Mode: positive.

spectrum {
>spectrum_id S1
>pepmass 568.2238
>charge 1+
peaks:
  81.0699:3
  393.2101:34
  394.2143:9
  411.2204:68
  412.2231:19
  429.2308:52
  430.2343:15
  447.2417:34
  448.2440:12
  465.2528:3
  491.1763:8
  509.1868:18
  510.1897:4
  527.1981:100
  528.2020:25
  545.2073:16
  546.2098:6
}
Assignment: No annotation. Retention time: 224 s.

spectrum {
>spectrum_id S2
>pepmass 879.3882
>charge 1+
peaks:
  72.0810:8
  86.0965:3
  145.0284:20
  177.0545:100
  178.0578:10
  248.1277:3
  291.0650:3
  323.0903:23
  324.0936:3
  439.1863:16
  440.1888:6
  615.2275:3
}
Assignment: Not annotated. Retention time: 212 s.

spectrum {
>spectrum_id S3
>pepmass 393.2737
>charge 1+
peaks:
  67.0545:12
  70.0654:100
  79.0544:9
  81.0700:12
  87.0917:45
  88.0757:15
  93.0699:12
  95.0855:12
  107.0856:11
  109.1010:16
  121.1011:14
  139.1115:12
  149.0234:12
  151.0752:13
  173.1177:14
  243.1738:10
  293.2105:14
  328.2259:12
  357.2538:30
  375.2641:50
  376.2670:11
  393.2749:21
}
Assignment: Composition C22H37N2O4+; not identified further. Retention time: 214 s.
Fragment ions: m/z 67.0545 C5H7+; m/z 70.0654 C4H8N+; m/z 79.0544 C6H7+; m/z 81.0700 C6H9+; m/z 87.0917 C4H11N2+; m/z 88.0757 C4H10NO+; m/z 93.0699 C7H9+; m/z 95.0855 C7H11+; m/z 107.0856 C8H11+; m/z 109.1010 C8H13+; m/z 139.1115 C9H15O+; m/z 149.0234 C8H5O3+; m/z 151.0752 C9H11O2+; m/z 173.1177 C9H17O3+; m/z 243.1738 C17H23O+ (C5H14N2O3 lost); m/z 293.2105 C18H29O3+ (C4H8N2O lost); m/z 328.2259 C21H30NO2+ (CH7NO2 lost); m/z 357.2538 C22H33N2O2+ (2 H2O lost); m/z 375.2641 C22H35N2O3+ (H2O lost); m/z 393.2749 C22H37N2O4+ (precursor)

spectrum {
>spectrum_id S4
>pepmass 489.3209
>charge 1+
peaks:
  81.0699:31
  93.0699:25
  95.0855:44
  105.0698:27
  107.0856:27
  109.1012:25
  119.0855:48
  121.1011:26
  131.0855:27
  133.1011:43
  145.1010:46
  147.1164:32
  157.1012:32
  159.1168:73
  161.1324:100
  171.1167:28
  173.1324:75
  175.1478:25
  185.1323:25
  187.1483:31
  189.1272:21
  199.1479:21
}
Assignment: Likely formula C29H44O6 ([M+H]+, ion C29H45O6+). Retention time: 214 s.
Chance of each structure for C29H44O6 [M+H]+: CC1(C)CCC2(C(=O)O)CCC3=C(CCC4C3(C)CCC3C4(C)CC(O)C(O)C3(C)C(=O)O)C2C1 0.29; other 0.71
Fragment ions: m/z 81.0699 C6H9+; m/z 93.0699 C7H9+; m/z 95.0855 C7H11+; m/z 105.0698 C8H9+; m/z 107.0856 C8H11+; m/z 109.1012 C8H13+; m/z 119.0855 C9H11+; m/z 131.0855 C10H11+; m/z 133.1011 C10H13+; m/z 145.1010 C11H13+; m/z 147.1164 C11H15+; m/z 157.1012 C12H13+; m/z 159.1168 C12H15+; m/z 161.1324 C12H17+; m/z 171.1167 C13H15+; m/z 173.1324 C13H17+; m/z 175.1478 C13H19+; m/z 185.1323 C14H17+; m/z 187.1483 C14H19+; m/z 189.1272 C13H17O+; m/z 199.1479 C15H19+

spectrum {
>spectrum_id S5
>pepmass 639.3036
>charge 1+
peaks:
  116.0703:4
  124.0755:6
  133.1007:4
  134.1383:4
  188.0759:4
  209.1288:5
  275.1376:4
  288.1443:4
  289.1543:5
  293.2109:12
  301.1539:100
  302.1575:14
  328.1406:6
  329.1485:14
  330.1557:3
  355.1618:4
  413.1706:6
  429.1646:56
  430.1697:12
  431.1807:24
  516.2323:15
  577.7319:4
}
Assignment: No annotation. Retention time: 238 s.

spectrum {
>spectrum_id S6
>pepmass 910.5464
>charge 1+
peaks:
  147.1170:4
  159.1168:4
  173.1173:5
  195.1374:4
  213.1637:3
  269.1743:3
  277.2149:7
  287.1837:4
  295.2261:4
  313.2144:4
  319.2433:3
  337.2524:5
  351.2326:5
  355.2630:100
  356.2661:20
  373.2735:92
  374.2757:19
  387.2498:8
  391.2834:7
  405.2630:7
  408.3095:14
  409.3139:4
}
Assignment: Unassigned. Retention time: 226 s.

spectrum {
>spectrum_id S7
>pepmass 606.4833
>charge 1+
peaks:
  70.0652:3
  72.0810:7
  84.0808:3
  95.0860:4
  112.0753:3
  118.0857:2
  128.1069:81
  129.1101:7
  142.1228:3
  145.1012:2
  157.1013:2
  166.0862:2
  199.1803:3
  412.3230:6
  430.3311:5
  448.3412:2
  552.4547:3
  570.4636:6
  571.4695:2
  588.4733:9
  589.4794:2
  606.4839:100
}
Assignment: Likely formula C35H63N3O5 ([M+H]+, ion C35H64N3O5+). Retention time: 221 s.
Chance of each structure for C35H63N3O5 [M+H]+: CCCC(=O)NCCCCNCCCNC(=O)CCC(C)C1CCC2C3C(O)CC4CC(O)CCC4(C)C3CC(O)C12C (in silico) 0.10; CC(C)C(=O)NCCCCNCCCNC(=O)CCC(C)C1CCC2C3C(O)CC4CC(O)CCC4(C)C3CC(O)C12C (in silico) 0.03; other 0.87
Fragment ions: m/z 72.0810 C4H10N+; m/z 95.0860 C7H11+; m/z 128.1069 C7H14NO+; m/z 430.3311 C27H44NO3+ (C8H20N2O2 lost); m/z 570.4636 C35H60N3O3+ (2 H2O lost); m/z 588.4733 C35H62N3O4+ (H2O lost); m/z 606.4839 C35H64N3O5+ (precursor)

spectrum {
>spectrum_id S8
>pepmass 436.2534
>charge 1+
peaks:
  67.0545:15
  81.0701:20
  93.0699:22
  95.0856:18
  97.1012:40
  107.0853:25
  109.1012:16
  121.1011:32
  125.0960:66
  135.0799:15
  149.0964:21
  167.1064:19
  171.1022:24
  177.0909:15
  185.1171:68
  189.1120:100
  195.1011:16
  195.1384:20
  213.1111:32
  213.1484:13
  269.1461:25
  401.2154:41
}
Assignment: Composition C20H38NO9+; not identified further. Retention time: 218 s.
Fragment ions: m/z 67.0545 C5H7+; m/z 81.0701 C6H9+; m/z 93.0699 C7H9+; m/z 95.0856 C7H11+; m/z 97.1012 C7H13+; m/z 107.0853 C8H11+; m/z 109.1012 C8H13+; m/z 125.0960 C8H13O+; m/z 135.0799 C9H11O+; m/z 149.0964 C10H13O+; m/z 167.1064 C10H15O2+; m/z 171.1022 C9H15O3+; m/z 177.0909 C11H13O2+; m/z 185.1171 C10H17O3+; m/z 189.1120 C9H17O4+; m/z 195.1011 C11H15O3+; m/z 195.1384 C12H19O2+; m/z 213.1111 C11H17O4+; m/z 213.1484 C12H21O3+; m/z 401.2154 C20H33O8+ (H2O + NH3 lost)

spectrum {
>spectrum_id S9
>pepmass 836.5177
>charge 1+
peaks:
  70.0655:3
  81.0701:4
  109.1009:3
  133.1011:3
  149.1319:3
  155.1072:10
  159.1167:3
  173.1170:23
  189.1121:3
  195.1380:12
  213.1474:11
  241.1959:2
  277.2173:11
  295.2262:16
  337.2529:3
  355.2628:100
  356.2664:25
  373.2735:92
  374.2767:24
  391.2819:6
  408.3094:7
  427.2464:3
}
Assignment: Unknown. Retention time: 228 s.

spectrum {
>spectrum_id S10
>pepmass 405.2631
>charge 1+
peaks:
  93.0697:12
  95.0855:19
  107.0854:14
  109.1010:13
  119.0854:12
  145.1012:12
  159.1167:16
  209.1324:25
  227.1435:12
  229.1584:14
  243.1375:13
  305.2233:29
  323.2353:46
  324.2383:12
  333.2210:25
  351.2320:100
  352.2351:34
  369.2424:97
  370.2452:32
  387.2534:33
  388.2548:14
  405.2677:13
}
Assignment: Level 3: C24H36O5 | [M+H]+ | 3a-7,12-diketo-cholanic-acid or isomer | CC(CCC(=O)O)C1CCC2C3C(=O)CC4CC(O)CCC4(C)C3CC(=O)C12C. Retention time: 229 s.
Fragment ions: m/z 107.0854 C8H11+; m/z 145.1012 C11H13+; m/z 159.1167 C12H15+; m/z 209.1324 C16H17+ (C8H20O5 lost); m/z 227.1435 C16H19O+ (C8H18O4 lost); m/z 229.1584 C16H21O+ (C8H16O4 lost); m/z 243.1375 C16H19O2+ (C8H18O3 lost); m/z 323.2353 C23H31O+ (CH6O4 lost); m/z 333.2210 C24H29O+ (H8O4 lost); m/z 351.2320 C24H31O2+ (3 H2O lost); m/z 369.2424 C24H33O3+ (2 H2O lost); m/z 387.2534 C24H35O4+ (H2O lost); m/z 405.2677 C24H37O5+ (precursor)

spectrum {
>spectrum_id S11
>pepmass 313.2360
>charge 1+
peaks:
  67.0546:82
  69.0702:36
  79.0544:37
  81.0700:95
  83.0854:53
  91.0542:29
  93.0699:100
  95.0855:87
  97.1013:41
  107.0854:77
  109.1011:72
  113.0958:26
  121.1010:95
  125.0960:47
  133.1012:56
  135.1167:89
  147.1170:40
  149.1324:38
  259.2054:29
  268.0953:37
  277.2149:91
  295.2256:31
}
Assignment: Composition C18H33O4+; not identified further. Retention time: 216 s.
Fragment ions: m/z 67.0546 C5H7+; m/z 69.0702 C5H9+; m/z 79.0544 C6H7+; m/z 81.0700 C6H9+; m/z 83.0854 C6H11+; m/z 91.0542 C7H7+; m/z 93.0699 C7H9+; m/z 95.0855 C7H11+; m/z 97.1013 C7H13+; m/z 107.0854 C8H11+; m/z 109.1011 C8H13+; m/z 113.0958 C7H13O+; m/z 125.0960 C8H13O+ (C10H20O3 lost); m/z 133.1012 C10H13+ (C8H20O4 lost); m/z 135.1167 C10H15+ (C8H18O4 lost); m/z 147.1170 C11H15+ (C7H18O4 lost); m/z 149.1324 C11H17+ (C7H16O4 lost); m/z 259.2054 C18H27O+ (3 H2O lost); m/z 277.2149 C18H29O2+ (2 H2O lost); m/z 295.2256 C18H31O3+ (H2O lost)

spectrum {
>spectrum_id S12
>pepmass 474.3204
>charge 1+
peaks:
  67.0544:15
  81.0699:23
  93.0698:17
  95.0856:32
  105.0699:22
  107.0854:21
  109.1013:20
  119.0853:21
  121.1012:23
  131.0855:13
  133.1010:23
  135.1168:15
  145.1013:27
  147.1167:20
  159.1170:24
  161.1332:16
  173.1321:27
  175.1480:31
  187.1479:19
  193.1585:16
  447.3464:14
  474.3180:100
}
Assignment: Tentative composition C28H44NO5+. Retention time: 230 s.
Fragment ions: m/z 67.0544 C5H7+; m/z 81.0699 C6H9+; m/z 93.0698 C7H9+; m/z 95.0856 C7H11+; m/z 105.0699 C8H9+; m/z 107.0854 C8H11+; m/z 109.1013 C8H13+; m/z 119.0853 C9H11+; m/z 131.0855 C10H11+; m/z 133.1010 C10H13+; m/z 135.1168 C10H15+; m/z 145.1013 C11H13+; m/z 147.1167 C11H15+; m/z 159.1170 C12H15+; m/z 161.1332 C12H17+; m/z 173.1321 C13H17+; m/z 175.1480 C13H19+; m/z 187.1479 C14H19+; m/z 193.1585 C13H21O+; m/z 474.3180 C28H44NO5+ (precursor)

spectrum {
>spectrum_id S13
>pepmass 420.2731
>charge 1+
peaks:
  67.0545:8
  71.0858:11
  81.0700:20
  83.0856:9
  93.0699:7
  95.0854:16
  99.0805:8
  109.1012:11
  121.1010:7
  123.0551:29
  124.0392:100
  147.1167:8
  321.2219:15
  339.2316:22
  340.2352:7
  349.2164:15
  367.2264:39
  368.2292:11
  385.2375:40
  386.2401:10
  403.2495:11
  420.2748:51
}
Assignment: Composition C24H38NO5+; not identified further. Retention time: 231 s.
Fragment ions: m/z 67.0545 C5H7+; m/z 71.0858 C5H11+; m/z 81.0700 C6H9+; m/z 83.0856 C6H11+; m/z 93.0699 C7H9+; m/z 95.0854 C7H11+; m/z 99.0805 C6H11O+; m/z 109.1012 C8H13+; m/z 147.1167 C11H15+; m/z 321.2219 C23H29O+ (CH9NO4 lost); m/z 339.2316 C23H31O2+ (CH7NO3 lost); m/z 349.2164 C24H29O2+ (H9NO3 lost); m/z 367.2264 C24H31O3+ (2 H2O + NH3 lost); m/z 385.2375 C24H33O4+ (H2O + NH3 lost); m/z 403.2495 C24H35O5+ (NH3 lost); m/z 420.2748 C24H38NO5+ (precursor)

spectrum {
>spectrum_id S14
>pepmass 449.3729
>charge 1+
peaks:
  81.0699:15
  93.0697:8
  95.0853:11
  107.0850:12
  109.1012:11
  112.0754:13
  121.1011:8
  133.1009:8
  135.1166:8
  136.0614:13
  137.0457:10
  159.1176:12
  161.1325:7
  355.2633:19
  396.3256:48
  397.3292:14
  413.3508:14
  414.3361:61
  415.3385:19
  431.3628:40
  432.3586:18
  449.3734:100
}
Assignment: Likely formula C27H48N2O3 ([M+H]+, ion C27H49N2O3+). Likely class: Steroids and steroid derivatives. Retention time: 232 s.
Chance of each structure for C27H48N2O3 [M+H]+: CC(CCC(=O)NCCCN)C1CCC2C3CCC4CC(O)CCC4(C)C3CC(O)C12C (in silico) 0.05; CC(CCC(=O)NCCCN)C1CCC2C3CC(O)C4CC(O)CCC4(C)C3CCC12C (in silico) 0.05; other 0.90
Fragment ions: m/z 81.0699 C6H9+; m/z 93.0697 C7H9+; m/z 95.0853 C7H11+; m/z 107.0850 C8H11+; m/z 109.1012 C8H13+; m/z 112.0754 C6H10NO+; m/z 133.1009 C10H13+; m/z 135.1166 C10H15+; m/z 159.1176 C12H15+; m/z 161.1325 C12H17+; m/z 396.3256 C27H42NO+ (2 H2O + NH3 lost); m/z 413.3508 C27H45N2O+ (2 H2O lost); m/z 414.3361 C27H44NO2+ (H2O + NH3 lost); m/z 431.3628 C27H47N2O2+ (H2O lost); m/z 449.3734 C27H49N2O3+ (precursor)

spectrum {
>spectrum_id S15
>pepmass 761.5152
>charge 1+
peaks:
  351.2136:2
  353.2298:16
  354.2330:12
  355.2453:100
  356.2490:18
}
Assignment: Unassigned. Retention time: 241 s.

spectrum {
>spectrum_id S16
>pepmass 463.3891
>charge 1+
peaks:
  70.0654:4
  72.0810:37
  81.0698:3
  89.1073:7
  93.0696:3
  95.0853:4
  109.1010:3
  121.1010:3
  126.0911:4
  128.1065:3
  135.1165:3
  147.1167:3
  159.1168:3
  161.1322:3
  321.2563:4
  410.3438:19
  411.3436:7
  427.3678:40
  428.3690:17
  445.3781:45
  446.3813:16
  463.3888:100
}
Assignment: Likely formula C28H50N2O3 ([M+H]+, ion C28H51N2O3+). Retention time: 233 s.
Fragment ions: m/z 70.0654 C4H8N+; m/z 72.0810 C4H10N+; m/z 81.0698 C6H9+; m/z 89.1073 C4H13N2+; m/z 93.0696 C7H9+; m/z 95.0853 C7H11+; m/z 109.1010 C8H13+; m/z 126.0911 C7H12NO+; m/z 128.1065 C7H14NO+; m/z 135.1165 C10H15+; m/z 147.1167 C11H15+; m/z 159.1168 C12H15+; m/z 161.1322 C12H17+; m/z 427.3678 C28H47N2O+ (2 H2O lost); m/z 445.3781 C28H49N2O2+ (H2O lost); m/z 463.3888 C28H51N2O3+ (precursor)

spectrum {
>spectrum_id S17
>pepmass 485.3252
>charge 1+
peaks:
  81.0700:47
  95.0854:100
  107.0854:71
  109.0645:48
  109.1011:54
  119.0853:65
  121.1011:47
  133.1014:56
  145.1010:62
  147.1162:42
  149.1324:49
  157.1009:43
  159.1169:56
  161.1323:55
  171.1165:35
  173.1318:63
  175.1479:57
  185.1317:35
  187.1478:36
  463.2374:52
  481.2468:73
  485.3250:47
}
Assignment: Composition C30H45O5+; not identified further. Retention time: 239 s.
Fragment ions: m/z 81.0700 C6H9+; m/z 95.0854 C7H11+; m/z 107.0854 C8H11+; m/z 109.0645 C7H9O+; m/z 109.1011 C8H13+; m/z 119.0853 C9H11+; m/z 133.1014 C10H13+; m/z 145.1010 C11H13+; m/z 147.1162 C11H15+; m/z 149.1324 C11H17+; m/z 157.1009 C12H13+; m/z 159.1169 C12H15+; m/z 161.1323 C12H17+; m/z 171.1165 C13H15+; m/z 173.1318 C13H17+; m/z 175.1479 C13H19+; m/z 185.1317 C14H17+; m/z 187.1478 C14H19+; m/z 485.3250 C30H45O5+ (precursor)

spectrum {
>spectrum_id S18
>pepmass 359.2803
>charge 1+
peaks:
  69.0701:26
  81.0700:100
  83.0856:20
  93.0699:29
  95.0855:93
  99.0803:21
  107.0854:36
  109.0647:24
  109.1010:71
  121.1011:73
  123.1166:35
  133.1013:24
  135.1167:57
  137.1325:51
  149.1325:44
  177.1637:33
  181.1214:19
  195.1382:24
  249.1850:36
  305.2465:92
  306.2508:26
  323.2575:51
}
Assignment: Likely formula C20H38O5 ([M+H]+, ion C20H39O5+). Retention time: 216 s.
Fragment ions: m/z 69.0701 C5H9+; m/z 81.0700 C6H9+; m/z 83.0856 C6H11+; m/z 93.0699 C7H9+; m/z 95.0855 C7H11+; m/z 99.0803 C6H11O+; m/z 107.0854 C8H11+; m/z 109.0647 C7H9O+; m/z 109.1010 C8H13+; m/z 123.1166 C9H15+; m/z 133.1013 C10H13+; m/z 135.1167 C10H15+; m/z 137.1325 C10H17+; m/z 149.1325 C11H17+; m/z 177.1637 C13H21+ (C7H18O5 lost); m/z 181.1214 C11H17O2+ (C9H22O3 lost); m/z 195.1382 C12H19O2+ (C8H20O3 lost); m/z 305.2465 C20H33O2+ (3 H2O lost); m/z 323.2575 C20H35O3+ (2 H2O lost)

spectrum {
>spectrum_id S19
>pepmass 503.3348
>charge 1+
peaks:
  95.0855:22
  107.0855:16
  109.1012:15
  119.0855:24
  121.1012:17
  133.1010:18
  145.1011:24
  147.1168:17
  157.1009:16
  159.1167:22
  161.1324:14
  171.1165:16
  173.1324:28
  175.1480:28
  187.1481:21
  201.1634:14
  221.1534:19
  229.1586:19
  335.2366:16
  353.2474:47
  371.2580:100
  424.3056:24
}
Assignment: Composition C30H47O6+; not identified further. Retention time: 238 s.
Fragment ions: m/z 95.0855 C7H11+; m/z 107.0855 C8H11+; m/z 109.1012 C8H13+; m/z 119.0855 C9H11+; m/z 133.1010 C10H13+; m/z 145.1011 C11H13+; m/z 147.1168 C11H15+; m/z 157.1009 C12H13+; m/z 159.1167 C12H15+; m/z 161.1324 C12H17+; m/z 171.1165 C13H15+; m/z 173.1324 C13H17+; m/z 175.1480 C13H19+; m/z 187.1481 C14H19+; m/z 201.1634 C15H21+; m/z 221.1534 C14H21O2+; m/z 229.1586 C16H21O+; m/z 353.2474 C24H33O2+ (C6H14O4 lost); m/z 371.2580 C24H35O3+ (C6H12O3 lost)

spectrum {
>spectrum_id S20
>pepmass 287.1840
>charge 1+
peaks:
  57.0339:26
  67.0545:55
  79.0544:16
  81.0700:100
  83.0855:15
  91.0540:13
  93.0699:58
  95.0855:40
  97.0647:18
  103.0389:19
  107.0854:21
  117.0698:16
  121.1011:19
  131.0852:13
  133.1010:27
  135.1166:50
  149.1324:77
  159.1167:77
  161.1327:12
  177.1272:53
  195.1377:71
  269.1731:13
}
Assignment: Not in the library, but it fragments like Dodecanedioic acid (O=C(O)CCCCCCCCCCC(=O)O) offset by +56.0262 = +C3H4O. Formula C15H26O5, [M+H]+. The link is tentative. Retention time: 223 s.
Fragment ions: m/z 57.0339 C3H5O+; m/z 67.0545 C5H7+; m/z 79.0544 C6H7+; m/z 81.0700 C6H9+; m/z 83.0855 C6H11+; m/z 91.0540 C7H7+ (C8H20O5 lost); m/z 93.0699 C7H9+ (C8H18O5 lost); m/z 95.0855 C7H11+ (C8H16O5 lost); m/z 97.0647 C6H9O+ (C9H18O4 lost); m/z 107.0854 C8H11+ (C7H16O5 lost); m/z 117.0698 C9H9+ (C6H18O5 lost); m/z 131.0852 C10H11+ (C5H16O5 lost); m/z 133.1010 C10H13+ (C5H14O5 lost); m/z 135.1166 C10H15+ (C5H12O5 lost); m/z 149.1324 C11H17+ (C4H10O5 lost); m/z 159.1167 C12H15+ (C3H12O5 lost); m/z 177.1272 C12H17O+ (C3H10O4 lost); m/z 195.1377 C12H19O2+ (C3H8O3 lost); m/z 269.1731 C15H25O4+ (H2O lost)

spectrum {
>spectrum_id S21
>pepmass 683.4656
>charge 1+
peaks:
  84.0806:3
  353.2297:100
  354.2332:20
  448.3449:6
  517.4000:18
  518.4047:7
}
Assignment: Unassigned. Retention time: 229 s.

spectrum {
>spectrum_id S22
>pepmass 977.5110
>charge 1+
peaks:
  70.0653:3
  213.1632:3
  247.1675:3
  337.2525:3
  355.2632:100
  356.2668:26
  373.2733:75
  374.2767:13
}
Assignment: Unknown. Retention time: 226 s.

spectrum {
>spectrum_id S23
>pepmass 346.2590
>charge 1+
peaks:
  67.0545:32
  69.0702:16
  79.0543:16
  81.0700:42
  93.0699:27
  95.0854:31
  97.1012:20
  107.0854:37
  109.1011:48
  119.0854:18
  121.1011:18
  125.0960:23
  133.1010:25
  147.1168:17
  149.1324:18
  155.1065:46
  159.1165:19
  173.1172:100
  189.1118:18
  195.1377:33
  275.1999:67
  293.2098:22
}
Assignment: Likely formula C18H32O5 ([M+NH4]+, ion C18H36NO5+). Retention time: 215 s.
Fragment ions: m/z 67.0545 C5H7+; m/z 69.0702 C5H9+; m/z 79.0543 C6H7+; m/z 81.0700 C6H9+; m/z 93.0699 C7H9+; m/z 95.0854 C7H11+; m/z 97.1012 C7H13+; m/z 107.0854 C8H11+; m/z 109.1011 C8H13+; m/z 119.0854 C9H11+; m/z 125.0960 C8H13O+; m/z 133.1010 C10H13+; m/z 147.1168 C11H15+ (C7H21NO5 lost); m/z 149.1324 C11H17+ (C7H19NO5 lost); m/z 155.1065 C9H15O2+ (C9H21NO3 lost); m/z 159.1165 C12H15+ (C6H21NO5 lost); m/z 173.1172 C9H17O3+ (C9H19NO2 lost); m/z 189.1118 C9H17O4+ (C9H19NO lost); m/z 275.1999 C18H27O2+ (H9NO3 lost); m/z 293.2098 C18H29O3+ (2 H2O + NH3 lost)

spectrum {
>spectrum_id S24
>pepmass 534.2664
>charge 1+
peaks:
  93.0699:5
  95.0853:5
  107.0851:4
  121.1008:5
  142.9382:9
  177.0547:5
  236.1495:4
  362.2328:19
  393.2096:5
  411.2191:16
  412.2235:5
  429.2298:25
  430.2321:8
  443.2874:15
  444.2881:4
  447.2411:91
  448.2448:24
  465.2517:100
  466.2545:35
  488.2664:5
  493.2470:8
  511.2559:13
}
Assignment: Unassigned. Retention time: 233 s.

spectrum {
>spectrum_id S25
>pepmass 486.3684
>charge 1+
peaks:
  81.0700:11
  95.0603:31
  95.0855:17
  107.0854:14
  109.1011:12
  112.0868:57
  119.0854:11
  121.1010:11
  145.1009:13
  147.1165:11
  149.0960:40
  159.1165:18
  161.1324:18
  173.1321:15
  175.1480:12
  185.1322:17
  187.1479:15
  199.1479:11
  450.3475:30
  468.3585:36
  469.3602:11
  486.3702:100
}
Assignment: Likely formula C29H47N3O3 ([M+H]+, ion C29H48N3O3+). Retention time: 235 s.
Fragment ions: m/z 81.0700 C6H9+; m/z 95.0603 C5H7N2+; m/z 95.0855 C7H11+; m/z 107.0854 C8H11+; m/z 109.1011 C8H13+; m/z 112.0868 C5H10N3+; m/z 119.0854 C9H11+; m/z 145.1009 C11H13+; m/z 147.1165 C11H15+; m/z 149.0960 C10H13O+; m/z 159.1165 C12H15+; m/z 161.1324 C12H17+; m/z 173.1321 C13H17+; m/z 175.1480 C13H19+; m/z 185.1322 C14H17+; m/z 187.1479 C14H19+; m/z 199.1479 C15H19+; m/z 450.3475 C29H44N3O+ (2 H2O lost); m/z 468.3585 C29H46N3O2+ (H2O lost); m/z 486.3702 C29H48N3O3+ (precursor)

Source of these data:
Source: Mus musculus
Instrument: Q Exactive
Study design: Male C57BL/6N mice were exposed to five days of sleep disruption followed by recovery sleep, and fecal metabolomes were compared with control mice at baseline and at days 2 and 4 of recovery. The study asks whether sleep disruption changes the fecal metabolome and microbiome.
Strain: C57BL/6N
Material: feces
Method: C18 UHPLC, Q Exactive, positive mode
Study: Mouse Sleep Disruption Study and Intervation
